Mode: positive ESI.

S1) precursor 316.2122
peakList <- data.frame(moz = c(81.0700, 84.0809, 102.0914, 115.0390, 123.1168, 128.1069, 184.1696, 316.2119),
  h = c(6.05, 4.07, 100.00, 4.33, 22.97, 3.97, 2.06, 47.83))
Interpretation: Likely formula C16H29NO5 ([M+H]+, ion C16H30NO5+). Class: Fatty Acyls. Retention 1.6 min.
Structure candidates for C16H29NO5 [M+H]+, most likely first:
  0.11 COC(=O)CCC(=O)OCCN1C(C)(C)CC(O)CC1(C)C
  0.03 CC1(C)CC(OC(=O)CCCC(=O)O)CC(C)(C)N1CCO (in silico)
  0.03 COC(=O)CCC(=O)OC1CC(C)(C)N(CCO)C(C)(C)C1 (in silico)
  0.83 not listed
Peak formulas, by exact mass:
  81.0700 C6H9+
  84.0809 C5H10N+
  102.0914 C5H12NO+
  115.0390 C5H7O3+
  123.1168 C9H15+
  316.2119 C16H30NO5+ (precursor)

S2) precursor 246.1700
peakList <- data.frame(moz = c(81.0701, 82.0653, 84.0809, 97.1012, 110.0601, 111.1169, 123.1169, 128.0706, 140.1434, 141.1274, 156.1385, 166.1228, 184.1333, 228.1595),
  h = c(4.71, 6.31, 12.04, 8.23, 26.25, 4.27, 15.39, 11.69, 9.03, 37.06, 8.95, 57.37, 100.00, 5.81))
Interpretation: Composition C12H24NO4+; not identified further. Retention 2.8 min.
Peak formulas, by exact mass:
  81.0701 C6H9+
  82.0653 C5H8N+
  84.0809 C5H10N+
  97.1012 C7H13+
  110.0601 C6H8NO+
  111.1169 C8H15+
  123.1169 C9H15+
  128.0706 C6H10NO2+
  140.1434 C9H18N+
  141.1274 C9H17O+
  156.1385 C9H18NO+ loss of C3H6O3
  166.1228 C10H16NO+ loss of C2H8O3
  184.1333 C10H18NO2+ loss of C2H6O2
  228.1595 C12H22NO3+ loss of H2O

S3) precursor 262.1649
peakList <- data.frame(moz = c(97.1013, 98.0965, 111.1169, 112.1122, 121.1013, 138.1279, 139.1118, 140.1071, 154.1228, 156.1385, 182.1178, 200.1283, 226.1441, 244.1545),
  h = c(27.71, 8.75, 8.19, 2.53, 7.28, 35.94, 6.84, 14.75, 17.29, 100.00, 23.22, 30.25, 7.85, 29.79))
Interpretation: Composition C12H24NO5+; not identified further. Retention 2.6 min.
Peak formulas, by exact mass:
  97.1013 C7H13+
  98.0965 C6H12N+
  111.1169 C8H15+
  121.1013 C9H13+
  138.1279 C9H16N+
  139.1118 C9H15O+
  140.1071 C8H14NO+
  154.1228 C9H16NO+
  156.1385 C9H18NO+
  182.1178 C10H16NO2+ loss of C2H8O3
  200.1283 C10H18NO3+ loss of C2H6O2
  226.1441 C12H20NO3+ loss of 2 H2O
  244.1545 C12H22NO4+ loss of H2O

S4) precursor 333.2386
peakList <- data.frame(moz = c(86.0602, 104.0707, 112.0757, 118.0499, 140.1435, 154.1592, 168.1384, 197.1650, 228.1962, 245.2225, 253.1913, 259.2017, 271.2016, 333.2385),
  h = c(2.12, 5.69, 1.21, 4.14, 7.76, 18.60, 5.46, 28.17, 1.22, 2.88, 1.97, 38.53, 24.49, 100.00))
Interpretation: Likely formula C16H32N2O5 ([M+H]+, ion C16H33N2O5+). Class: Carboxylic acids and derivatives. Retention 2.0 min.
Peak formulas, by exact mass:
  86.0602 C4H8NO+
  104.0707 C4H10NO2+
  118.0499 C4H8NO3+
  140.1435 C9H18N+
  154.1592 C10H20N+
  168.1384 C10H18NO+
  197.1650 C11H21N2O+
  245.2225 C13H29N2O2+ loss of C3H4O3
  253.1913 C14H25N2O2+ loss of C2H8O3
  259.2017 C13H27N2O3+ loss of C3H6O2
  271.2016 C14H27N2O3+ loss of C2H6O2
  333.2385 C16H33N2O5+ (precursor)

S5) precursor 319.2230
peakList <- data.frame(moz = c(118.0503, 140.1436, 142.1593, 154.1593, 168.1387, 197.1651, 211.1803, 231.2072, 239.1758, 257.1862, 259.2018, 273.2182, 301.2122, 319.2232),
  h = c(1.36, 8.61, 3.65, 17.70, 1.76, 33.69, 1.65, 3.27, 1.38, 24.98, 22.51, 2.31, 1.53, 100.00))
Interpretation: Likely formula C15H30N2O5 ([M+H]+, ion C15H31N2O5+). Retention 1.9 min.
Peak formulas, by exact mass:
  118.0503 C4H8NO3+
  140.1436 C9H18N+
  142.1593 C9H20N+
  154.1593 C10H20N+
  168.1387 C10H18NO+
  197.1651 C11H21N2O+
  211.1803 C12H23N2O+
  231.2072 C12H27N2O2+ loss of C3H4O3
  239.1758 C13H23N2O2+ loss of C2H8O3
  257.1862 C13H25N2O3+ loss of C2H6O2
  259.2018 C13H27N2O3+ loss of C2H4O2
  273.2182 C14H29N2O3+ loss of CH2O2
  301.2122 C15H29N2O4+ loss of H2O
  319.2232 C15H31N2O5+ (precursor)

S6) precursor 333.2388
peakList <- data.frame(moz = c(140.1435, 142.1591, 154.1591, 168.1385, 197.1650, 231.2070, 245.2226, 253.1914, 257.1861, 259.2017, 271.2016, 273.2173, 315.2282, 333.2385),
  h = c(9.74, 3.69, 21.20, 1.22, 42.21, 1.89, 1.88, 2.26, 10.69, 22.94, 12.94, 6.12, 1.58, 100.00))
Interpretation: Likely formula C16H32N2O5 ([M+H]+, ion C16H33N2O5+). Class: Carboxylic acids and derivatives. Retention 2.1 min.
Peak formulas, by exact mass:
  140.1435 C9H18N+
  142.1591 C9H20N+
  154.1591 C10H20N+
  197.1650 C11H21N2O+
  231.2070 C12H27N2O2+
  245.2226 C13H29N2O2+ loss of C3H4O3
  253.1914 C14H25N2O2+ loss of C2H8O3
  257.1861 C13H25N2O3+ loss of C3H8O2
  259.2017 C13H27N2O3+ loss of C3H6O2
  271.2016 C14H27N2O3+ loss of C2H6O2
  273.2173 C14H29N2O3+ loss of C2H4O2
  333.2385 C16H33N2O5+ (precursor)

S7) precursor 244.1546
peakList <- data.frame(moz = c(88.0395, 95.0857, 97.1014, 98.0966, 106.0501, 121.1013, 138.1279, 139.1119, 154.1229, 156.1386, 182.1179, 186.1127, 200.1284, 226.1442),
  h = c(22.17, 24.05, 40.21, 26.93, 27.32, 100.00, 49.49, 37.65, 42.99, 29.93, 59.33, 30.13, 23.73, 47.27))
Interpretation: Composition C12H22NO4+; not identified further. Retention 2.6 min.
Peak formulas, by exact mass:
  88.0395 C3H6NO2+
  95.0857 C7H11+
  97.1014 C7H13+
  98.0966 C6H12N+
  106.0501 C3H8NO3+
  121.1013 C9H13+
  138.1279 C9H16N+
  139.1119 C9H15O+
  154.1229 C9H16NO+ loss of C3H6O3
  156.1386 C9H18NO+ loss of C3H4O3
  182.1179 C10H16NO2+ loss of C2H6O2
  186.1127 C9H16NO3+ loss of C3H6O
  200.1284 C10H18NO3+ loss of C2H4O
  226.1442 C12H20NO3+ loss of H2O

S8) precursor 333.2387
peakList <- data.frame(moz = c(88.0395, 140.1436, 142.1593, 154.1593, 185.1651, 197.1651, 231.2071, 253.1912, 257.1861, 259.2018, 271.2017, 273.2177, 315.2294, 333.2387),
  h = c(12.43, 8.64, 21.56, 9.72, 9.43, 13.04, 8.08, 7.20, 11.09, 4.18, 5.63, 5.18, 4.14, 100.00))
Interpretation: Likely formula C16H32N2O5 ([M+H]+, ion C16H33N2O5+). Retention 2.2 min.
Peak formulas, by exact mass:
  88.0395 C3H6NO2+
  140.1436 C9H18N+
  142.1593 C9H20N+
  154.1593 C10H20N+
  185.1651 C10H21N2O+
  197.1651 C11H21N2O+
  231.2071 C12H27N2O2+
  253.1912 C14H25N2O2+ loss of C2H8O3
  257.1861 C13H25N2O3+ loss of C3H8O2
  259.2018 C13H27N2O3+ loss of C3H6O2
  271.2017 C14H27N2O3+ loss of C2H6O2
  273.2177 C14H29N2O3+ loss of C2H4O2
  315.2294 C16H31N2O4+ loss of H2O
  333.2387 C16H33N2O5+ (precursor)

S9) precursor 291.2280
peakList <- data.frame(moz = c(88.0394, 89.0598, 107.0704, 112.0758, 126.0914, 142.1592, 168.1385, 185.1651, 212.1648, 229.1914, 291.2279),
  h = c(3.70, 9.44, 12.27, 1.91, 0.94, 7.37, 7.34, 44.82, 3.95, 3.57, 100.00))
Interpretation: Likely formula C14H30N2O4 ([M+H]+, ion C14H31N2O4+). Class: Carboxylic acids and derivatives. Retention 1.9 min.
Peak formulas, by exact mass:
  88.0394 C3H6NO2+
  107.0704 C4H11O3+
  112.0758 C6H10NO+
  142.1592 C9H20N+
  185.1651 C10H21N2O+
  212.1648 C12H22NO2+ loss of C2H9NO2
  229.1914 C12H25N2O2+ loss of C2H6O2
  291.2279 C14H31N2O4+ (precursor)

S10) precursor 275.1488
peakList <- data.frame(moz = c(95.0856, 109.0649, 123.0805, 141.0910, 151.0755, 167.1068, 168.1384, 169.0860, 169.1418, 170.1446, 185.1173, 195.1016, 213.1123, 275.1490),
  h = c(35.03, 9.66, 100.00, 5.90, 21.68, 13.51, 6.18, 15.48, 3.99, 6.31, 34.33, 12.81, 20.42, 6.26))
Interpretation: Likely formula C13H22O6 ([M+H]+, ion C13H23O6+). Retention 2.7 min.
Peak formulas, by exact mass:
  95.0856 C7H11+
  109.0649 C7H9O+
  123.0805 C8H11O+
  141.0910 C8H13O2+
  151.0755 C9H11O2+
  167.1068 C10H15O2+
  169.0860 C9H13O3+
  185.1173 C10H17O3+ loss of C3H6O3
  195.1016 C11H15O3+ loss of C2H8O3
  213.1123 C11H17O4+ loss of C2H6O2
  275.1490 C13H23O6+ (precursor)

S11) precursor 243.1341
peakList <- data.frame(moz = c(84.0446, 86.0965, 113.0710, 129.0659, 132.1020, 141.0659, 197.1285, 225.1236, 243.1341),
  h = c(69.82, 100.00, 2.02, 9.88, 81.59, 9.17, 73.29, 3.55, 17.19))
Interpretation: Composition C11H19N2O4+; not identified further. Class: Carboxylic acids and derivatives. Retention 1.8 min.
Peak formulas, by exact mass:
  84.0446 C4H6NO+
  86.0965 C5H12N+
  129.0659 C5H9N2O2+
  132.1020 C6H14NO2+
  141.0659 C6H9N2O2+
  197.1285 C10H17N2O2+ loss of CH2O2
  243.1341 C11H19N2O4+ (precursor)

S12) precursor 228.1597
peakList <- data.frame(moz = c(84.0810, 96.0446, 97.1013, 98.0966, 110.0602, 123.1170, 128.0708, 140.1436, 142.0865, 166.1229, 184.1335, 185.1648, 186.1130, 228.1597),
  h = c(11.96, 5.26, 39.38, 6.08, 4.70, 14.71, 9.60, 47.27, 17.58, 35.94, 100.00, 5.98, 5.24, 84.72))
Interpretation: Composition C12H22NO3+; not identified further. Retention 2.4 min.
Peak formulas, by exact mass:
  84.0810 C5H10N+
  96.0446 C5H6NO+
  97.1013 C7H13+
  98.0966 C6H12N+
  110.0602 C6H8NO+
  123.1170 C9H15+
  128.0708 C6H10NO2+
  140.1436 C9H18N+ loss of C3H4O3
  142.0865 C7H12NO2+ loss of C5H10O
  166.1229 C10H16NO+ loss of C2H6O2
  184.1335 C10H18NO2+ loss of C2H4O
  186.1130 C9H16NO3+ loss of C3H6
  228.1597 C12H22NO3+ (precursor)

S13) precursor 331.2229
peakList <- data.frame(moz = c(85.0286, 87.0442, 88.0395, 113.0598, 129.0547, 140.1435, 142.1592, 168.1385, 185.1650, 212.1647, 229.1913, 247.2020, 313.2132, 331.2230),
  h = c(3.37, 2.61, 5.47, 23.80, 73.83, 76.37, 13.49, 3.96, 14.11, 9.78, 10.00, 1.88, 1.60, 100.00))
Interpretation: Tentative composition C16H31N2O5+. Retention 2.4 min.
Peak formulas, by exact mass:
  85.0286 C4H5O2+
  88.0395 C3H6NO2+
  113.0598 C6H9O2+
  129.0547 C6H9O3+
  140.1435 C9H18N+
  142.1592 C9H20N+
  168.1385 C10H18NO+
  185.1650 C10H21N2O+
  212.1647 C12H22NO2+
  229.1913 C12H25N2O2+
  331.2230 C16H31N2O5+ (precursor)

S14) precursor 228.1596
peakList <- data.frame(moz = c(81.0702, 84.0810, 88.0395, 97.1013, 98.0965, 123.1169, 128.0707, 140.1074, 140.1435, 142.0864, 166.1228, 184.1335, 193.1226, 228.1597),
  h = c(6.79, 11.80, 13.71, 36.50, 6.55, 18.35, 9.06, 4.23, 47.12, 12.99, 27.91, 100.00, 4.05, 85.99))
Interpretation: Composition C12H22NO3+; not identified further. Retention 2.7 min.
Peak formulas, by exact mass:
  81.0702 C6H9+
  84.0810 C5H10N+
  88.0395 C3H6NO2+
  97.1013 C7H13+
  98.0965 C6H12N+
  123.1169 C9H15+
  128.0707 C6H10NO2+
  140.1074 C8H14NO+ loss of C4H8O2
  140.1435 C9H18N+ loss of C3H4O3
  142.0864 C7H12NO2+ loss of C5H10O
  166.1228 C10H16NO+ loss of C2H6O2
  184.1335 C10H18NO2+ loss of C2H4O
  193.1226 C12H17O2+ loss of H2O + NH3
  228.1597 C12H22NO3+ (precursor)

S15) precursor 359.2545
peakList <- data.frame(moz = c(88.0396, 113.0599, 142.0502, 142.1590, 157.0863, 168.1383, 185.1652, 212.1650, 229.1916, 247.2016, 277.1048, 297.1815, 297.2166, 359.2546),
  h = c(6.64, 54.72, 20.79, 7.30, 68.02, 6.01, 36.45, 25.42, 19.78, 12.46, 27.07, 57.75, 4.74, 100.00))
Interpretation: Tentative composition C18H35N2O5+. Retention 2.6 min.
Peak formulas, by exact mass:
  88.0396 C3H6NO2+
  113.0599 C6H9O2+
  142.0502 C6H8NO3+
  142.1590 C9H20N+
  157.0863 C8H13O3+
  168.1383 C10H18NO+
  185.1652 C10H21N2O+
  212.1650 C12H22NO2+
  229.1916 C12H25N2O2+
  247.2016 C12H27N2O3+
  297.1815 C15H25N2O4+ loss of C3H10O
  297.2166 C16H29N2O3+ loss of C2H6O2
  359.2546 C18H35N2O5+ (precursor)

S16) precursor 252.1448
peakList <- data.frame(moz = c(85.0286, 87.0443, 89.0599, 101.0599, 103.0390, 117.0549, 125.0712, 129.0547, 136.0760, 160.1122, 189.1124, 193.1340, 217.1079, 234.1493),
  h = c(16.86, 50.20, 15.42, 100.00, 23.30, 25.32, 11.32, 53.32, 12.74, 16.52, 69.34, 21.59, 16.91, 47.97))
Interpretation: Likely formula C10H18O6 ([M+NH4]+, ion C10H22NO6+). Retention 1.7 min.
Peak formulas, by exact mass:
  85.0286 C4H5O2+
  87.0443 C4H7O2+
  89.0599 C4H9O2+
  101.0599 C5H9O2+
  103.0390 C4H7O3+
  117.0549 C5H9O3+
  129.0547 C6H9O3+
  189.1124 C9H17O4+ loss of CH5NO2
  217.1079 C10H17O5+ loss of H2O + NH3

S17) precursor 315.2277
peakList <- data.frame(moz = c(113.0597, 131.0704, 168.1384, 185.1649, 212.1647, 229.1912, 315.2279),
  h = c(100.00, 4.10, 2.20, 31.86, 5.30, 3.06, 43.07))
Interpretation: Composition C16H31N2O4+; not identified further. Retention 2.8 min.
Peak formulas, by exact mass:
  113.0597 C6H9O2+
  131.0704 C6H11O3+
  185.1649 C10H21N2O+
  212.1647 C12H22NO2+
  315.2279 C16H31N2O4+ (precursor)

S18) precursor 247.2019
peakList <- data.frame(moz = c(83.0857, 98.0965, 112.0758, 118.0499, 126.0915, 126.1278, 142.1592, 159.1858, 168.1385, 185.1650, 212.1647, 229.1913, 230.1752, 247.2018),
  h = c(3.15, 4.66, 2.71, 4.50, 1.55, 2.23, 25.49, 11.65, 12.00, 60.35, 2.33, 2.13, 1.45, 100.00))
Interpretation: Likely formula C12H26N2O3 ([M+H]+, ion C12H27N2O3+). Class: Carboxylic acids and derivatives. Retention 1.8 min.
Structure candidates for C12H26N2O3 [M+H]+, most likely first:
  0.13 NCCCCCCCCCNC(=O)OCCO (in silico)
  0.87 not listed
Peak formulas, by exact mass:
  83.0857 C6H11+
  98.0965 C6H12N+
  112.0758 C6H10NO+
  118.0499 C4H8NO3+
  142.1592 C9H20N+
  159.1858 C9H23N2+ loss of C3H4O3
  168.1385 C10H18NO+ loss of C2H9NO2
  185.1650 C10H21N2O+ loss of C2H6O2
  247.2018 C12H27N2O3+ (precursor)

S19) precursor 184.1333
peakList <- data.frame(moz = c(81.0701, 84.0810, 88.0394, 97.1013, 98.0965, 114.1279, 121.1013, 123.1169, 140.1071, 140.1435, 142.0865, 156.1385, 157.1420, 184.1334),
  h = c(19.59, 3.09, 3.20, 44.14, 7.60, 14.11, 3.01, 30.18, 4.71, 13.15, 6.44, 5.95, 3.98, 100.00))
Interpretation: Composition C10H18NO2+; not identified further. Retention 2.7 min.
Peak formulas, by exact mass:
  81.0701 C6H9+
  84.0810 C5H10N+
  88.0394 C3H6NO2+ loss of C7H12
  97.1013 C7H13+ loss of C3H5NO2
  98.0965 C6H12N+ loss of C4H6O2
  114.1279 C7H16N+ loss of C3H2O2
  121.1013 C9H13+ loss of CH5NO2
  123.1169 C9H15+ loss of CH3NO2
  140.1071 C8H14NO+ loss of C2H4O
  140.1435 C9H18N+ loss of CO2
  142.0865 C7H12NO2+ loss of C3H6
  156.1385 C9H18NO+ loss of CO
  184.1334 C10H18NO2+ (precursor)

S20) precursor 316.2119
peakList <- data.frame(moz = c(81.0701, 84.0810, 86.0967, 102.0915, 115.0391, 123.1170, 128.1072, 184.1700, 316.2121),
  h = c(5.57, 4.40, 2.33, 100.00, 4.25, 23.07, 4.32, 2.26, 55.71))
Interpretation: Likely formula C16H29NO5 ([M+H]+, ion C16H30NO5+). Class: Fatty Acyls. Retention 1.7 min.
Structure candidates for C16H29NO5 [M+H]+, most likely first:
  0.11 COC(=O)CCC(=O)OCCN1C(C)(C)CC(O)CC1(C)C
  0.03 CC1(C)CC(OC(=O)CCCC(=O)O)CC(C)(C)N1CCO (in silico)
  0.03 COC(=O)CCC(=O)OC1CC(C)(C)N(CCO)C(C)(C)C1 (in silico)
  0.83 not listed
Peak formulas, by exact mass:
  81.0701 C6H9+
  84.0810 C5H10N+
  102.0915 C5H12NO+
  115.0391 C5H7O3+
  123.1170 C9H15+
  128.1072 C7H14NO+
  316.2121 C16H30NO5+ (precursor)

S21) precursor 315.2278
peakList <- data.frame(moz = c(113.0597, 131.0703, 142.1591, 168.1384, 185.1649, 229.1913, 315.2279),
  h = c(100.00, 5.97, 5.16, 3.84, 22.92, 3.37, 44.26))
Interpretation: Composition C16H31N2O4+; not identified further. Retention 2.7 min.
Peak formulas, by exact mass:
  113.0597 C6H9O2+
  131.0703 C6H11O3+
  142.1591 C9H20N+
  185.1649 C10H21N2O+
  315.2279 C16H31N2O4+ (precursor)

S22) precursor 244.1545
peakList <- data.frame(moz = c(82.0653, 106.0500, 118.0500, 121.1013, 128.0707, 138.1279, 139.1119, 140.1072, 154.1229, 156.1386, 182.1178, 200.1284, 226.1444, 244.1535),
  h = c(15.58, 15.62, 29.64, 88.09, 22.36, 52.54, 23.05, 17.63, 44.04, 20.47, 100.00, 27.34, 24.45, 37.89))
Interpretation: Composition C12H22NO4+; not identified further. Retention 2.4 min.
Peak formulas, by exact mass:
  82.0653 C5H8N+
  106.0500 C3H8NO3+
  118.0500 C4H8NO3+
  121.1013 C9H13+
  128.0707 C6H10NO2+
  138.1279 C9H16N+
  139.1119 C9H15O+
  140.1072 C8H14NO+
  154.1229 C9H16NO+ loss of C3H6O3
  156.1386 C9H18NO+ loss of C3H4O3
  182.1178 C10H16NO2+ loss of C2H6O2
  200.1284 C10H18NO3+ loss of C2H4O
  226.1444 C12H20NO3+ loss of H2O
  244.1535 C12H22NO4+ (precursor)

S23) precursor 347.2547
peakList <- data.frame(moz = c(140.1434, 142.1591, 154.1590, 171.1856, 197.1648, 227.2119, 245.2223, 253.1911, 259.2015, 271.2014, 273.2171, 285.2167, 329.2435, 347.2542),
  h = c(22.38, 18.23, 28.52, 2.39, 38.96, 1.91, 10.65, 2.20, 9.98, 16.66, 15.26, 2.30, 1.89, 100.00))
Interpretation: Likely formula C17H34N2O5 ([M+H]+, ion C17H35N2O5+). Retention 2.2 min.
Peak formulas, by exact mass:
  140.1434 C9H18N+
  142.1591 C9H20N+
  154.1590 C10H20N+
  171.1856 C10H23N2+
  197.1648 C11H21N2O+
  227.2119 C13H27N2O+
  245.2223 C13H29N2O2+
  253.1911 C14H25N2O2+ loss of C3H10O3
  259.2015 C13H27N2O3+ loss of C4H8O2
  271.2014 C14H27N2O3+ loss of C3H8O2
  273.2171 C14H29N2O3+ loss of C3H6O2
  285.2167 C15H29N2O3+ loss of C2H6O2
  329.2435 C17H33N2O4+ loss of H2O
  347.2542 C17H35N2O5+ (precursor)

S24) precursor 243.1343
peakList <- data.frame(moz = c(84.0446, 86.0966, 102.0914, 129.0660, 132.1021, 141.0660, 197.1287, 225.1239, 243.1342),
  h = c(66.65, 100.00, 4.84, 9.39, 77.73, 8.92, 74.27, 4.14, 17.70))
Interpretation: Composition C11H19N2O4+; not identified further. Class: Carboxylic acids and derivatives. Retention 1.9 min.
Peak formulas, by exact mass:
  84.0446 C4H6NO+
  86.0966 C5H12N+
  102.0914 C5H12NO+
  129.0660 C5H9N2O2+
  132.1021 C6H14NO2+
  141.0660 C6H9N2O2+
  197.1287 C10H17N2O2+ loss of CH2O2
  225.1239 C11H17N2O3+ loss of H2O
  243.1342 C11H19N2O4+ (precursor)

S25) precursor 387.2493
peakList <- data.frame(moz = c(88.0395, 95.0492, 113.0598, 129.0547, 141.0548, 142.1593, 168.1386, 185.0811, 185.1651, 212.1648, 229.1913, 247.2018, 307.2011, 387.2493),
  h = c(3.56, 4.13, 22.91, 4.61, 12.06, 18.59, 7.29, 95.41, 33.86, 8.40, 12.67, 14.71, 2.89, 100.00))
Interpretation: Likely formula C19H34N2O6 ([M+H]+, ion C19H35N2O6+). Retention 2.7 min.
Peak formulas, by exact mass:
  95.0492 C6H7O+
  113.0598 C6H9O2+
  129.0547 C6H9O3+
  141.0548 C7H9O3+
  142.1593 C9H20N+
  168.1386 C10H18NO+
  185.0811 C9H13O4+
  185.1651 C10H21N2O+
  212.1648 C12H22NO2+
  229.1913 C12H25N2O2+
  247.2018 C12H27N2O3+
  387.2493 C19H35N2O6+ (precursor)

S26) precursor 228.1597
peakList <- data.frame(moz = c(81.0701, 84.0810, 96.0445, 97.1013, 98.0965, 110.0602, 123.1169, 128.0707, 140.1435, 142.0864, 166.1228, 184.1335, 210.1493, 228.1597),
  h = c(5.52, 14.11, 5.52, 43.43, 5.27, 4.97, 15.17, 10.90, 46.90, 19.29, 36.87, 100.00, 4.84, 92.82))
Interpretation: Composition C12H22NO3+; not identified further. Retention 2.6 min.
Peak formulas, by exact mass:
  81.0701 C6H9+
  84.0810 C5H10N+
  96.0445 C5H6NO+
  97.1013 C7H13+
  98.0965 C6H12N+
  110.0602 C6H8NO+
  123.1169 C9H15+
  128.0707 C6H10NO2+
  140.1435 C9H18N+ loss of C3H4O3
  142.0864 C7H12NO2+ loss of C5H10O
  166.1228 C10H16NO+ loss of C2H6O2
  184.1335 C10H18NO2+ loss of C2H4O
  210.1493 C12H20NO2+ loss of H2O
  228.1597 C12H22NO3+ (precursor)

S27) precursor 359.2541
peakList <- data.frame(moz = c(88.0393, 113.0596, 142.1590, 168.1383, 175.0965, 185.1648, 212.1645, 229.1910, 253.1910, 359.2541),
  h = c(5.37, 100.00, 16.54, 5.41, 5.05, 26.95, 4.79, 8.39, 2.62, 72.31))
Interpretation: Likely formula C18H34N2O5 ([M+H]+, ion C18H35N2O5+). Retention 2.8 min.
Peak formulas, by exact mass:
  88.0393 C3H6NO2+
  113.0596 C6H9O2+
  142.1590 C9H20N+
  168.1383 C10H18NO+
  175.0965 C8H15O4+
  185.1648 C10H21N2O+
  212.1645 C12H22NO2+
  229.1910 C12H25N2O2+
  359.2541 C18H35N2O5+ (precursor)

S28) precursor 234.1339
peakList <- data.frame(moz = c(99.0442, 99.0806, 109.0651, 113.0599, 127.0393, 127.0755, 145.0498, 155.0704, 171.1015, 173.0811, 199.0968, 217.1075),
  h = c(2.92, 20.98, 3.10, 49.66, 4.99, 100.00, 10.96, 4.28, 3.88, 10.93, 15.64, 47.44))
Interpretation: Likely formula C10H16O5 ([M+NH4]+, ion C10H20NO5+). Retention 2.1 min.
Peak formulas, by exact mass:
  99.0806 C6H11O+
  113.0599 C6H9O2+
  127.0393 C6H7O3+
  127.0755 C7H11O2+
  145.0498 C6H9O4+ loss of C4H11NO
  155.0704 C8H11O3+ loss of C2H9NO2
  173.0811 C8H13O4+ loss of C2H7NO
  199.0968 C10H15O4+ loss of H2O + NH3
  217.1075 C10H17O5+ loss of NH3

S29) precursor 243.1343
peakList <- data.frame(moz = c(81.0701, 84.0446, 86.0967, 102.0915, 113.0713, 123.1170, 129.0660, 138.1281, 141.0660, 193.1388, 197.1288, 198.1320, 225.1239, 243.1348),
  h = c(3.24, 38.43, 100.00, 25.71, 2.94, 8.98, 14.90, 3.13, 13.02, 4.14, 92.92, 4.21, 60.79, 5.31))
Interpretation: Likely formula C11H18N2O4 ([M+H]+, ion C11H19N2O4+). Class: Carboxylic acids and derivatives. Retention 1.6 min.
Structure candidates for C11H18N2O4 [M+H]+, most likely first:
  0.07 3-(5-butan-2-yl-3,6-dioxopiperazin-2-yl)propanoic acid, CCC(C)C1NC(=O)C(CCC(=O)O)NC1=O
  0.06 PyroglutamylIsoleucine, CCC(C)C(NC(=O)C1CCC(=O)N1)C(=O)O
  0.05 Pyroglutamylleucine, CC(C)CC(NC(=O)C1CCC(=O)N1)C(=O)O
  0.82 not listed
Peak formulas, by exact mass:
  84.0446 C4H6NO+
  86.0967 C5H12N+
  102.0915 C5H12NO+
  123.1170 C9H15+
  129.0660 C5H9N2O2+
  141.0660 C6H9N2O2+
  197.1288 C10H17N2O2+ loss of CH2O2
  225.1239 C11H17N2O3+ loss of H2O
  243.1348 C11H19N2O4+ (precursor)

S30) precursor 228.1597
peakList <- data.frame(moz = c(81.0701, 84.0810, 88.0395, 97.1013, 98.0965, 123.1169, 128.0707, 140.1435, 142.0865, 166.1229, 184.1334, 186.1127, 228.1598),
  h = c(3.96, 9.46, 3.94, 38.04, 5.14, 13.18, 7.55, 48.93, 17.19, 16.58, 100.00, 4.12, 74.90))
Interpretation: Composition C12H22NO3+; not identified further. Retention 2.3 min.
Peak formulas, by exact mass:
  84.0810 C5H10N+
  97.1013 C7H13+
  98.0965 C6H12N+
  123.1169 C9H15+
  128.0707 C6H10NO2+
  140.1435 C9H18N+ loss of C3H4O3
  142.0865 C7H12NO2+ loss of C5H10O
  166.1229 C10H16NO+ loss of C2H6O2
  184.1334 C10H18NO2+ loss of C2H4O
  186.1127 C9H16NO3+ loss of C3H6
  228.1598 C12H22NO3+ (precursor)

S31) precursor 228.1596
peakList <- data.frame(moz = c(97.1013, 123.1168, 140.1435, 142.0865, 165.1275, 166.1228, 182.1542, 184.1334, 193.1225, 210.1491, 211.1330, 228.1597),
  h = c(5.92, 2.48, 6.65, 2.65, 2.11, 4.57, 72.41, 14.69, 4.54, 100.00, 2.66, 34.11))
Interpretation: Composition C12H22NO3+; not identified further. Retention 2.5 min.
Peak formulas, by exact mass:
  97.1013 C7H13+
  140.1435 C9H18N+ loss of C3H4O3
  166.1228 C10H16NO+ loss of C2H6O2
  182.1542 C11H20NO+ loss of CH2O2
  184.1334 C10H18NO2+ loss of C2H4O
  193.1225 C12H17O2+ loss of H2O + NH3
  210.1491 C12H20NO2+ loss of H2O
  228.1597 C12H22NO3+ (precursor)

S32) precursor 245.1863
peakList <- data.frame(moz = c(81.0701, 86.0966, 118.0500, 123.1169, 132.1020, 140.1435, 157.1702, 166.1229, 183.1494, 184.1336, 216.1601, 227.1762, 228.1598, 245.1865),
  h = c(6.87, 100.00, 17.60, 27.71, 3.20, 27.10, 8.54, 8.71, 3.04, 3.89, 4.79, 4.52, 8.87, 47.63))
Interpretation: Likely formula C12H24N2O3 ([M+H]+, ion C12H25N2O3+). Class: Carboxylic acids and derivatives. Retention 1.7 min.
Structure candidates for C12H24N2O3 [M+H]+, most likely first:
  0.16 Leucylleucine, CC(C)CC(N)C(=O)NC(CC(C)C)C(=O)O
  0.06 2-(6-aminohexanoylamino)-4-methylpentanoic acid, CC(C)CC(NC(=O)CCCCCN)C(=O)O
  0.05 H-Leu-Ile-OH, CCC(C)C(NC(=O)C(N)CC(C)C)C(=O)O
  0.03 H-Ile-Leu-OH, CCC(C)C(N)C(=O)NC(CC(C)C)C(=O)O
  0.03 Isoleucylisoleucine, CCC(C)C(N)C(=O)NC(C(=O)O)C(C)CC
  0.67 not listed
Peak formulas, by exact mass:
  81.0701 C6H9+
  86.0966 C5H12N+
  118.0500 C4H8NO3+
  123.1169 C9H15+
  140.1435 C9H18N+
  157.1702 C9H21N2+ loss of C3H4O3
  166.1229 C10H16NO+ loss of C2H9NO2
  216.1601 C11H22NO3+ loss of CH3N
  227.1762 C12H23N2O2+ loss of H2O
  228.1598 C12H22NO3+ loss of NH3
  245.1865 C12H25N2O3+ (precursor)

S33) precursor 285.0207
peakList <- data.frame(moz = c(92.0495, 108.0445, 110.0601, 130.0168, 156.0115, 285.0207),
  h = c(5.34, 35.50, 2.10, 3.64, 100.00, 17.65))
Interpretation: C10H9ClN4O2S, seen as [M+H]+. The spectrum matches Sulfachloropyridazine, Nc1ccc(S(=O)(=O)Nc2ccc(Cl)nn2)cc1 (MSI level 2). Compound class: Benzenoids / Benzene and substituted derivatives. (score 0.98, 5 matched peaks). Retention 2.2 min.
Peak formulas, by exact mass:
  92.0495 C6H6N+ (*c1ccc(N)cc1)
  108.0445 C6H6NO+
  110.0601 C6H8NO+
  130.0168 C4H5ClN3+ (*Nc1ccc(Cl)nn1)
  156.0115 C6H6NO2S+ (*S(=O)(=O)c1ccc(N)cc1)
  285.0207 C10H10ClN4O2S+ (precursor)

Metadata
Sample origin: Homo sapiens
MS platform: Q Exactive
Method: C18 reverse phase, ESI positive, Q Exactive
Material: tooth powder
Extract: methanol-water (1:1)
Clinical group: no disease reported
Study: phase2 1000 teeth
Accession: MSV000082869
